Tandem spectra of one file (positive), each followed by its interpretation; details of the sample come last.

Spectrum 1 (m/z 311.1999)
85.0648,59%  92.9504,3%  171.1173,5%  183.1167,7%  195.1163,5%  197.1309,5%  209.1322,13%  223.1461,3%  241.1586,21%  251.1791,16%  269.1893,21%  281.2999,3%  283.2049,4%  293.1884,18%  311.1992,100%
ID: Ion formula C21H27O2+; adduct and structure open. It comes off at 2.7 min.
Ranked candidates: 0.26 CC(=O)C1CC=C2C3=C(CCC21C)C1(C)CCC(=O)C=C1CC3 as [M+H]+; 0.09 CC(=O)C1CCC2C3C=CC4=CC(=O)CCC4(C)C3C(O)CC12C as [M+H-H2O]+; 0.08 12ss-Hydroxy-pregna-4,6-dien-3,20-dion, CC(=O)C1CCC2C3C=CC4=CC(=O)CCC4(C)C3CC(O)C12C as [M+H-H2O]+; 0.57 not listed
Peak formulas, by exact mass: 85.0648: C5H9O+; 171.1173: C13H15+; 183.1167: C14H15+; 195.1163: C15H15+; 209.1322: C16H17+; 241.1586: C17H21O+ (C4H6O lost); 251.1791: C19H23+ (C2H4O2 lost); 269.1893: C19H25O+ (C2H2O lost); 283.2049: C20H27O+ (CO lost); 311.1992: C21H27O2+ (precursor)

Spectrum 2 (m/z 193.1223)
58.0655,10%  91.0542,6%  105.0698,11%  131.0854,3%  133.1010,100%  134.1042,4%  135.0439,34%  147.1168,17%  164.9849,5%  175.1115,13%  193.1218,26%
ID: Ion formula C12H17O2+; adduct and structure open. It comes off at 2.6 min.
Peak formulas, by exact mass: 91.0542: C7H7+; 105.0698: C8H9+ (C4H8O2 lost); 133.1010: C10H13+ (C2H4O2 lost); 135.0439: C8H7O2+ (C4H10 lost); 147.1168: C11H15+ (CH2O2 lost); 175.1115: C12H15O+ (H2O lost); 193.1218: C12H17O2+ (precursor)

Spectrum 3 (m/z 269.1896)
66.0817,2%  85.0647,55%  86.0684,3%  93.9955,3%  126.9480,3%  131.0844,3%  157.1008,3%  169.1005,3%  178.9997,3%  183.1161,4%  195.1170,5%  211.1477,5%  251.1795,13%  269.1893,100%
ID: Ion formula C19H25O+; adduct and structure open. It comes off at 2.7 min.
Peak formulas, by exact mass: 85.0647: C5H9O+; 157.1008: C12H13+; 169.1005: C13H13+; 183.1161: C14H15+ (C5H10O lost); 195.1170: C15H15+ (C4H10O lost); 211.1477: C16H19+ (C3H6O lost); 251.1795: C19H23+ (H2O lost); 269.1893: C19H25O+ (precursor)

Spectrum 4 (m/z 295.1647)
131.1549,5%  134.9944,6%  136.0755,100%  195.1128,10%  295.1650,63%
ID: Likely formula C15H22N2O4 ([M+H]+, ion C15H23N2O4+). Likely class: Carboxylic acids and derivatives. It comes off at 2.0 min.
Ranked candidates for C15H22N2O4 [M+H]+: 0.11 H-Tyr-Ile-OH, CCC(C)C(NC(=O)C(N)Cc1ccc(O)cc1)C(=O)O; 0.89 not listed
Peak formulas, by exact mass: 131.1549: C7H19N2+; 136.0755: C8H10NO+; 195.1128: C10H15N2O2+; 295.1650: C15H23N2O4+ (precursor)

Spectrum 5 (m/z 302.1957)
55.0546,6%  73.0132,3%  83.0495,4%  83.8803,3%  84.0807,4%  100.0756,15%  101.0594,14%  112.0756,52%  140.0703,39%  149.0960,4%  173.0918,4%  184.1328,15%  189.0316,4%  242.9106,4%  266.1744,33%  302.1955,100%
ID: Likely formula C15H27NO5 ([M+H]+, ion C15H28NO5+). It comes off at 2.6 min.
Peak formulas, by exact mass: 55.0546: C4H7+; 83.0495: C5H7O+; 84.0807: C5H10N+; 100.0756: C5H10NO+; 101.0594: C5H9O2+; 112.0756: C6H10NO+; 140.0703: C7H10NO2+; 149.0960: C10H13O+; 184.1328: C10H18NO2+; 266.1744: C15H24NO3+ (2 H2O lost); 302.1955: C15H28NO5+ (precursor)

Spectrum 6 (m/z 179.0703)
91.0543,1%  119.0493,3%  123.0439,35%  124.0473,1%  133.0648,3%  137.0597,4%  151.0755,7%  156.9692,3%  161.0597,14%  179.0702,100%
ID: Likely formula C10H10O3 ([M+H]+, ion C10H11O3+). It comes off at 2.2 min.
Ranked candidates for C10H10O3 [M+H]+: 0.18 5,6-dihydroxy-2-methyl-2,3-dihydroinden-1-one, CC1Cc2cc(O)c(O)cc2C1=O; 0.04 3-(3,4-dihydroxyphenyl)-2-methylprop-2-enal, CC(C=O)=Cc1ccc(O)c(O)c1; 0.03 6,7-dihydroxy-3,4-dihydro-2H-naphthalen-1-one, O=C1CCCc2cc(O)c(O)cc21; 0.75 not listed
Peak formulas, by exact mass: 119.0493: C8H7O+ (C2H4O2 lost); 123.0439: C7H7O2+ (C3H4O lost); 133.0648: C9H9O+ (CH2O2 lost); 137.0597: C8H9O2+ (C2H2O lost); 151.0755: C9H11O2+ (CO lost); 161.0597: C10H9O2+ (H2O lost); 179.0702: C10H11O3+ (precursor)

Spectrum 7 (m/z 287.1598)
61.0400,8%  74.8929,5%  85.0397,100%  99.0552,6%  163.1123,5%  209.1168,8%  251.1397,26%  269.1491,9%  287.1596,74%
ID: Likely formula C13H22N2O5 ([M+H]+, ion C13H23N2O5+). It comes off at 2.6 min.
Ranked candidates for C13H22N2O5 [M+H]+: 0.13 O=C(O)CCCCCCCC(C(=O)O)C1CNC(=O)N1 (in silico); 0.87 not listed
Peak formulas, by exact mass: 85.0397: C3H5N2O+; 99.0552: C4H7N2O+; 163.1123: C11H15O+; 209.1168: C12H17O3+ (CH6N2O2 lost); 251.1397: C13H19N2O3+ (2 H2O lost); 269.1491: C13H21N2O4+ (H2O lost); 287.1596: C13H23N2O5+ (precursor)

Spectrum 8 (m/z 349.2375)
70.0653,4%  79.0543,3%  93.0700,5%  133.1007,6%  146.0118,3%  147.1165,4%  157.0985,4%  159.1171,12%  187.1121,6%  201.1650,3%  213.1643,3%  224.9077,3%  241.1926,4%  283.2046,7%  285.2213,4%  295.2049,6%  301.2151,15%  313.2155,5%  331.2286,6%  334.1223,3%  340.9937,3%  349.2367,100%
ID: Best formula C21H32O4 as [M+H]+; not identified further. It comes off at 2.2 min.
Peak formulas, by exact mass: 79.0543: C6H7+; 93.0700: C7H9+; 133.1007: C10H13+; 147.1165: C11H15+; 159.1171: C12H15+; 187.1121: C13H15O+; 213.1643: C16H21+; 283.2046: C20H27O+ (CH6O3 lost); 285.2213: C20H29O+ (CH2O2 + H2O lost); 295.2049: C21H27O+ (3 H2O lost); 301.2151: C20H29O2+ (CH4O2 lost); 313.2155: C21H29O2+ (2 H2O lost); 349.2367: C21H33O4+ (precursor)

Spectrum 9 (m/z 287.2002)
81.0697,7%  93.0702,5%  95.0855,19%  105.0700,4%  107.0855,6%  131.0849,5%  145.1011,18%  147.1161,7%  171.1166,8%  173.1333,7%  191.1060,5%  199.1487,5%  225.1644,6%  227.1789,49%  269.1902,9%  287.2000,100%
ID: Ion formula C19H27O2+; adduct and structure open. It comes off at 2.7 min.
Peak formulas, by exact mass: 81.0697: C6H9+; 93.0702: C7H9+; 95.0855: C7H11+; 105.0700: C8H9+; 107.0855: C8H11+; 131.0849: C10H11+; 145.1011: C11H13+; 147.1161: C11H15+; 171.1166: C13H15+; 173.1333: C13H17+; 191.1060: C12H15O2+ (C7H12 lost); 199.1487: C15H19+ (C4H8O2 lost); 225.1644: C17H21+ (C2H6O2 lost); 227.1789: C17H23+ (C2H4O2 lost); 269.1902: C19H25O+ (H2O lost); 287.2000: C19H27O2+ (precursor)

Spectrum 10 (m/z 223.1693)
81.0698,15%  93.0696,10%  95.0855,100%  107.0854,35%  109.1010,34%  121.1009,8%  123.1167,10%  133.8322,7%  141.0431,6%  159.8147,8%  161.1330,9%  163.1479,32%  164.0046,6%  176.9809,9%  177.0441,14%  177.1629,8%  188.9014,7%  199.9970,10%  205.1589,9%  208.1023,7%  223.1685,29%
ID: Ion formula C14H23O2+; adduct and structure open. It comes off at 2.6 min.
Peak formulas, by exact mass: 81.0698: C6H9+; 93.0696: C7H9+; 95.0855: C7H11+; 107.0854: C8H11+; 109.1010: C8H13+; 121.1009: C9H13+; 123.1167: C9H15+; 161.1330: C12H17+ (C2H6O2 lost); 163.1479: C12H19+ (C2H4O2 lost); 177.1629: C13H21+ (CH2O2 lost); 205.1589: C14H21O+ (H2O lost); 223.1685: C14H23O2+ (precursor)

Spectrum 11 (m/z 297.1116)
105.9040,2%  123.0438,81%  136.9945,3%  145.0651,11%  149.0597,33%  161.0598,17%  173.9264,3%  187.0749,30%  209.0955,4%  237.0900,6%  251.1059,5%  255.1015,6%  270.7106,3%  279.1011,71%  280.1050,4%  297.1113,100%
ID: Ion formula C18H17O4+; adduct and structure open. It comes off at 2.7 min.
Peak formulas, by exact mass: 123.0438: C7H7O2+; 145.0651: C10H9O+; 149.0597: C9H9O2+; 161.0598: C10H9O2+; 187.0749: C12H11O2+; 209.0955: C15H13O+ (C3H4O3 lost); 237.0900: C16H13O2+ (C2H4O2 lost); 251.1059: C17H15O2+ (CH2O2 lost); 255.1015: C16H15O3+ (C2H2O lost); 279.1011: C18H15O3+ (H2O lost); 297.1113: C18H17O4+ (precursor)

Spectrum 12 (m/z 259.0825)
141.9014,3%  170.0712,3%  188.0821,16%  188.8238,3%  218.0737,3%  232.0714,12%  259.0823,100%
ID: Likely formula C12H10N4O3 ([M+H]+, ion C12H11N4O3+). It comes off at 2.3 min.
Ranked candidates for C12H10N4O3 [M+H]+: 0.09 8-methoxy-7-methyl-1H-benzo[g]pteridine-2,4-dione, COc1cc2nc3[nH]c(=O)[nH]c(=O)c3nc2cc1C; 0.07 11-hydroxylumichrome, Cc1cc2nc3[nH]c(=O)[nH]c(=O)c3nc2cc1CO; 0.84 not listed
Peak formulas, by exact mass: 170.0712: C10H8N3+ (C2H3NO3 lost); 188.0821: C10H10N3O+ (C2HNO2 lost); 232.0714: C11H10N3O3+ (HCN lost); 259.0823: C12H11N4O3+ (precursor)

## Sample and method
Organism or sample type: Rattus
Mass spectrometer: Q Exactive
Preparation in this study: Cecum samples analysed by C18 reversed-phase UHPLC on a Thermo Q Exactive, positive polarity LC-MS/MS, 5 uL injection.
Material: cecum
Method: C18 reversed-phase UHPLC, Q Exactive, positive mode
Project: SEED - Rat Cecum
